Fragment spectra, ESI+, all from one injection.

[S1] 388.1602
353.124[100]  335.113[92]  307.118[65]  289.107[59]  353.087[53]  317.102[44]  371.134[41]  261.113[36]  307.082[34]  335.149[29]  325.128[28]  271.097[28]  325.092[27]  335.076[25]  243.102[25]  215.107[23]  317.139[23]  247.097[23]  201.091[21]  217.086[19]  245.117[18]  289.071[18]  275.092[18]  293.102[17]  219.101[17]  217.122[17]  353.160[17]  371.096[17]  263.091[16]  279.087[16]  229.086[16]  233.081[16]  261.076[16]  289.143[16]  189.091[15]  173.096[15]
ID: Likely formula C17H22O9 ([M+NH4]+, ion C17H26NO9+). Estimated probability 0.99. Elutes at 3.0 min.
Assigned peaks: 371.134 C17H23O9+; 353.124 C17H21O8+; 335.113 C17H19O7+; 325.128 C16H21O7+; 325.092 C15H17O8+; 317.102 C17H17O6+; 307.118 C16H19O6+; 307.082 C15H15O7+; 293.102 C15H17O6+; 289.107 C16H17O5+; 289.071 C15H13O6+; 279.087 C14H15O6+; 275.092 C15H15O5+; 271.097 C16H15O4+; 263.091 C14H15O5+; 261.113 C15H17O4+; 261.076 C14H13O5+; 247.097 C14H15O4+; 245.117 C15H17O3+; 243.102 C15H15O3+; 229.086 C14H13O3+; 219.101 C13H15O3+; 217.122 C14H17O2+; 215.107 C14H15O2+; 201.091 C13H13O2+; 189.091 C12H13O2+; 173.096 C12H13O+

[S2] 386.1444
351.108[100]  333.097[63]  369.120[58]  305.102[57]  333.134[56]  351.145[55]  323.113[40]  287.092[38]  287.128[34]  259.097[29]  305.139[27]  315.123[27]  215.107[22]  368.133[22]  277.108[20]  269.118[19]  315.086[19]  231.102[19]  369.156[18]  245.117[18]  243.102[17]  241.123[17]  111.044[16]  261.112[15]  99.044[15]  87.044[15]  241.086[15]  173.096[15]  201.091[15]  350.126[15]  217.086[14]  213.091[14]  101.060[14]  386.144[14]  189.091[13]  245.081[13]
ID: Likely formula C17H20O9 ([M+NH4]+, ion C17H24NO9+). Estimated probability 0.95. Elutes at 3.0 min.
Assigned peaks: 386.144 C17H24NO9+ (precursor); 351.108 C17H19O8+; 333.097 C17H17O7+; 323.113 C16H19O7+; 315.086 C17H15O6+; 305.102 C16H17O6+; 287.092 C16H15O5+; 277.108 C15H17O5+; 261.112 C15H17O4+; 259.097 C15H15O4+; 245.117 C15H17O3+; 245.081 C14H13O4+; 243.102 C15H15O3+; 241.123 C16H17O2+; 241.086 C15H13O3+; 231.102 C14H15O3+; 217.086 C13H13O3+; 215.107 C14H15O2+; 213.091 C14H13O2+; 201.091 C13H13O2+; 189.091 C12H13O2+; 173.096 C12H13O+; 111.044 C6H7O2+; 101.060 C5H9O2+; 99.044 C5H7O2+; 87.044 C4H7O2+

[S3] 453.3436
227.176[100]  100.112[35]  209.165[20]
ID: Composition C24H45N4O4+; not identified further. Estimated probability 0.91. Elutes at 3.0 min.
Assigned peaks: 227.176 C12H23N2O2+; 209.165 C12H21N2O+; 100.112 C6H14N+

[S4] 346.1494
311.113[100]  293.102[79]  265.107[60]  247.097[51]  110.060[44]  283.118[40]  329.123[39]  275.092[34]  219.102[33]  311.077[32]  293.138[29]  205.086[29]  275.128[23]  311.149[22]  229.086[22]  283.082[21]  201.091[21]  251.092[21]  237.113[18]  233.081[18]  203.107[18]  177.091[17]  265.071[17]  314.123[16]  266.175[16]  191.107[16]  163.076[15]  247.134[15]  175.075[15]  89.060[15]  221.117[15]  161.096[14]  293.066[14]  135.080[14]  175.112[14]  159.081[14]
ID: Composition C15H24NO8+; not identified further. Estimated probability 1.00. Elutes at 3.0 min.
Assigned peaks: 329.123 C15H21O8+; 314.123 C14H20NO7+; 311.113 C15H19O7+; 293.102 C15H17O6+; 283.118 C14H19O6+; 283.082 C13H15O7+; 275.092 C15H15O5+; 265.107 C14H17O5+; 265.071 C13H13O6+; 251.092 C13H15O5+; 247.097 C14H15O4+; 237.113 C13H17O4+; 233.081 C13H13O4+; 229.086 C14H13O3+; 221.117 C13H17O3+; 219.102 C13H15O3+; 205.086 C12H13O3+; 203.107 C13H15O2+; 201.091 C13H13O2+; 191.107 C12H15O2+; 177.091 C11H13O2+; 175.112 C12H15O+; 175.075 C11H11O2+; 163.076 C10H11O2+; 161.096 C11H13O+; 159.081 C11H11O+; 135.080 C9H11O+; 89.060 C4H9O2+

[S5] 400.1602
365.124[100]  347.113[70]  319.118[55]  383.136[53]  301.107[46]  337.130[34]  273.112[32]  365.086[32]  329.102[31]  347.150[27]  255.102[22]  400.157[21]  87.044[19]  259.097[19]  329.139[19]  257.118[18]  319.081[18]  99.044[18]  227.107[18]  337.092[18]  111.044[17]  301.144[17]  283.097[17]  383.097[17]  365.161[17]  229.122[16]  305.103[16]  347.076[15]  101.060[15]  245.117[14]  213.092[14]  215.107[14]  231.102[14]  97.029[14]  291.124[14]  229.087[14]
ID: Likely formula C18H22O9 ([M+NH4]+, ion C18H26NO9+). Estimated probability 0.98. Elutes at 3.0 min.
Assigned peaks: 400.157 C18H26NO9+ (precursor); 365.124 C18H21O8+; 347.113 C18H19O7+; 337.092 C16H17O8+; 329.102 C18H17O6+; 319.118 C17H19O6+; 319.081 C16H15O7+; 305.103 C16H17O6+; 301.107 C17H17O5+; 291.124 C16H19O5+; 283.097 C17H15O4+; 273.112 C16H17O4+; 259.097 C15H15O4+; 257.118 C16H17O3+; 255.102 C16H15O3+; 245.117 C15H17O3+; 231.102 C14H15O3+; 229.122 C15H17O2+; 227.107 C15H15O2+; 215.107 C14H15O2+; 213.092 C14H13O2+; 111.044 C6H7O2+; 101.060 C5H9O2+; 99.044 C5H7O2+; 97.029 C5H5O2+; 87.044 C4H7O2+

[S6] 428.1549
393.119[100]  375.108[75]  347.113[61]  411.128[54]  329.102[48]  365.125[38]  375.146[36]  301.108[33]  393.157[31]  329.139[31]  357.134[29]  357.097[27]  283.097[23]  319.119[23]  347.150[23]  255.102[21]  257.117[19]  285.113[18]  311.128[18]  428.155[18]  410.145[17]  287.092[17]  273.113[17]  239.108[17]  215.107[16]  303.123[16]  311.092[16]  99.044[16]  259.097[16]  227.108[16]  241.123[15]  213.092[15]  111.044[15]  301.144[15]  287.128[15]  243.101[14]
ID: Likely formula C19H22O10 ([M+NH4]+, ion C19H26NO10+). Estimated probability 0.90. Elutes at 3.0 min.
Assigned peaks: 428.155 C19H26NO10+ (precursor); 410.145 C19H24NO9+; 393.119 C19H21O9+; 375.108 C19H19O8+; 357.097 C19H17O7+; 347.113 C18H19O7+; 329.102 C18H17O6+; 319.119 C17H19O6+; 311.092 C18H15O5+; 303.123 C17H19O5+; 301.144 C18H21O4+; 301.108 C17H17O5+; 287.128 C17H19O4+; 287.092 C16H15O5+; 285.113 C17H17O4+; 283.097 C17H15O4+; 273.113 C16H17O4+; 259.097 C15H15O4+; 257.117 C16H17O3+; 255.102 C16H15O3+; 243.101 C15H15O3+; 241.123 C16H17O2+; 227.108 C15H15O2+; 215.107 C14H15O2+; 213.092 C14H13O2+; 111.044 C6H7O2+; 99.044 C5H7O2+

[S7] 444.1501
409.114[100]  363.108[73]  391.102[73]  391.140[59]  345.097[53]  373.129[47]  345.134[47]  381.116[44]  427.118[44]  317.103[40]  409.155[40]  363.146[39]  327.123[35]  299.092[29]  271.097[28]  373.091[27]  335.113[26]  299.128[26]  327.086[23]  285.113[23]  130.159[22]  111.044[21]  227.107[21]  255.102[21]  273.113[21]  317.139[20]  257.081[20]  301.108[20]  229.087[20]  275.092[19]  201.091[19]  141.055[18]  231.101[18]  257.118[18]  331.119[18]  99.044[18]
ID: Composition C19H26NO11+; not identified further. Estimated probability 1.00. Elutes at 3.0 min.
Assigned peaks: 409.114 C19H21O10+; 391.102 C19H19O9+; 363.108 C18H19O8+; 345.097 C18H17O7+; 335.113 C17H19O7+; 331.119 C18H19O6+; 327.086 C18H15O6+; 317.139 C18H21O5+; 317.103 C17H17O6+; 301.108 C17H17O5+; 299.128 C18H19O4+; 299.092 C17H15O5+; 285.113 C17H17O4+; 275.092 C15H15O5+; 273.113 C16H17O4+; 271.097 C16H15O4+; 257.118 C16H17O3+; 255.102 C16H15O3+; 231.101 C14H15O3+; 229.087 C14H13O3+; 227.107 C15H15O2+; 201.091 C13H13O2+; 141.055 C7H9O3+; 111.044 C6H7O2+; 99.044 C5H7O2+

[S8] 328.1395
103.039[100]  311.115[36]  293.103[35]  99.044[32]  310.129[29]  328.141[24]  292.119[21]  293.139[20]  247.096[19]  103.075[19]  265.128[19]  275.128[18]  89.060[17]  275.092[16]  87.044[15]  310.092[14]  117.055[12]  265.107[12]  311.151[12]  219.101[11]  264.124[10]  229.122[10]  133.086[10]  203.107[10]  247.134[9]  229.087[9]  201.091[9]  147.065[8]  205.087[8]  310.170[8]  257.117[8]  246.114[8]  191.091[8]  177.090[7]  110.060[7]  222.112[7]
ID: Composition C15H22NO7+; not identified further. Estimated probability 1.00. Elutes at 3.1 min.
Assigned peaks: 328.141 C15H22NO7+ (precursor); 310.129 C15H20NO6+; 293.103 C15H17O6+; 292.119 C15H18NO5+; 275.092 C15H15O5+; 265.107 C14H17O5+; 264.124 C14H18NO4+; 247.096 C14H15O4+; 229.087 C14H13O3+; 222.112 C12H16NO3+; 205.087 C12H13O3+; 203.107 C13H15O2+; 201.091 C13H13O2+; 191.091 C8H15O5+; 177.090 C11H13O2+; 147.065 C6H11O4+; 133.086 C6H13O3+; 117.055 C5H9O3+; 103.075 C5H11O2+; 103.039 C4H7O3+; 99.044 C5H7O2+; 89.060 C4H9O2+; 87.044 C4H7O2+

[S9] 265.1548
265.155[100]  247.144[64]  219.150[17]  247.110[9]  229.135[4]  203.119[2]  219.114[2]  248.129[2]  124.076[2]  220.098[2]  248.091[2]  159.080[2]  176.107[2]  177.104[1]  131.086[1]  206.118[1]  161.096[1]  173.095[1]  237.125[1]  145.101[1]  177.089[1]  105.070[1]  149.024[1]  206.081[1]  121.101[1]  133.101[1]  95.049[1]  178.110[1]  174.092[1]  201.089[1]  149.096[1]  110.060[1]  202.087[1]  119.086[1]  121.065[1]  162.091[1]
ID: Composition C14H21N2O3+; not identified further. Estimated probability 1.00. Elutes at 3.1 min.
Assigned peaks: 265.155 C14H21N2O3+ (precursor); 247.144 C14H19N2O2+; 229.135 C14H17N2O+; 219.150 C13H19N2O+

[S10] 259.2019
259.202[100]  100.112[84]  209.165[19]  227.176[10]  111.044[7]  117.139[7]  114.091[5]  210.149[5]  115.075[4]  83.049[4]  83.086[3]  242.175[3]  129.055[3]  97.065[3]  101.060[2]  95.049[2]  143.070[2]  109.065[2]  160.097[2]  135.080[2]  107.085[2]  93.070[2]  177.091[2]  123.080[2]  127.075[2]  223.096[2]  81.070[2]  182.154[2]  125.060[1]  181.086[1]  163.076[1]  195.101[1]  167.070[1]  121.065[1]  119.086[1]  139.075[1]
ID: Likely formula C13H26N2O3 ([M+H]+, ion C13H27N2O3+). Estimated probability 0.98. Elutes at 3.1 min.
Candidates for C13H26N2O3 [M+H]+, with the chance of each: methyl 6-(6-aminohexylamino)-6-oxohexanoate, COC(=O)CCCCC(=O)NCCCCCCN: 0.45; 7-(6-aminohexylamino)-7-oxoheptanoic acid, NCCCCCCNC(=O)CCCCCC(=O)O: 0.18; none of these: 0.37
Assigned peaks: 259.202 C13H27N2O3+ (precursor); 227.176 C12H23N2O2+; 210.149 C12H20NO2+; 209.165 C12H21N2O+; 117.139 C6H17N2+; 115.075 C6H11O2+; 114.091 C6H12NO+; 111.044 C6H7O2+; 100.112 C6H14N+; 83.049 C5H7O+

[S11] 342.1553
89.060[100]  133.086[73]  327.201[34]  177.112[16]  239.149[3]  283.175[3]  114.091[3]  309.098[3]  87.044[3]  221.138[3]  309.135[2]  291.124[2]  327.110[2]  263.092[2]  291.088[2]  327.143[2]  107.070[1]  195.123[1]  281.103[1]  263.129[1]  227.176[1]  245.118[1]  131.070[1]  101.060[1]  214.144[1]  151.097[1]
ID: Composition C16H24NO7+; not identified further. Estimated probability 0.91. Elutes at 3.2 min.
Assigned peaks: 177.112 C8H17O4+; 133.086 C6H13O3+; 89.060 C4H9O2+

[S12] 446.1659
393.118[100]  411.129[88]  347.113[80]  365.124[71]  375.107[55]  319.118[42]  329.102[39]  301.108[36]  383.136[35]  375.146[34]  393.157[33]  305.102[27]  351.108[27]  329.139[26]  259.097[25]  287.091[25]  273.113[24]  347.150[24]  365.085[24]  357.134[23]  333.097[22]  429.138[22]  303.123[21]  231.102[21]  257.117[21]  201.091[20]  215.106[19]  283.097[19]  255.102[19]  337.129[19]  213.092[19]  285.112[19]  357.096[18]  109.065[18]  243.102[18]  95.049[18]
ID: Likely formula C19H24O11 ([M+NH4]+, ion C19H28NO11+). Estimated probability 0.90. Elutes at 3.2 min.
Assigned peaks: 429.138 C19H25O11+; 411.129 C19H23O10+; 393.118 C19H21O9+; 375.107 C19H19O8+; 365.124 C18H21O8+; 357.096 C19H17O7+; 351.108 C17H19O8+; 347.113 C18H19O7+; 337.129 C17H21O7+; 333.097 C17H17O7+; 329.102 C18H17O6+; 319.118 C17H19O6+; 305.102 C16H17O6+; 303.123 C17H19O5+; 301.108 C17H17O5+; 287.091 C16H15O5+; 285.112 C17H17O4+; 283.097 C17H15O4+; 273.113 C16H17O4+; 257.117 C16H17O3+; 255.102 C16H15O3+; 243.102 C15H15O3+; 231.102 C14H15O3+; 215.106 C14H15O2+; 201.091 C13H13O2+; 109.065 C7H9O+; 95.049 C6H7O+

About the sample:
Source given for the study: environmental samples
MS platform: Q Exactive
Study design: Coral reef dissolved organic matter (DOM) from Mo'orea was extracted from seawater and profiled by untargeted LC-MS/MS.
Method: Q Exactive LC-MS/MS, PPL extract
Material: seawater DOM (PPL extract)
Setting: coral reef, Mo'orea
Project: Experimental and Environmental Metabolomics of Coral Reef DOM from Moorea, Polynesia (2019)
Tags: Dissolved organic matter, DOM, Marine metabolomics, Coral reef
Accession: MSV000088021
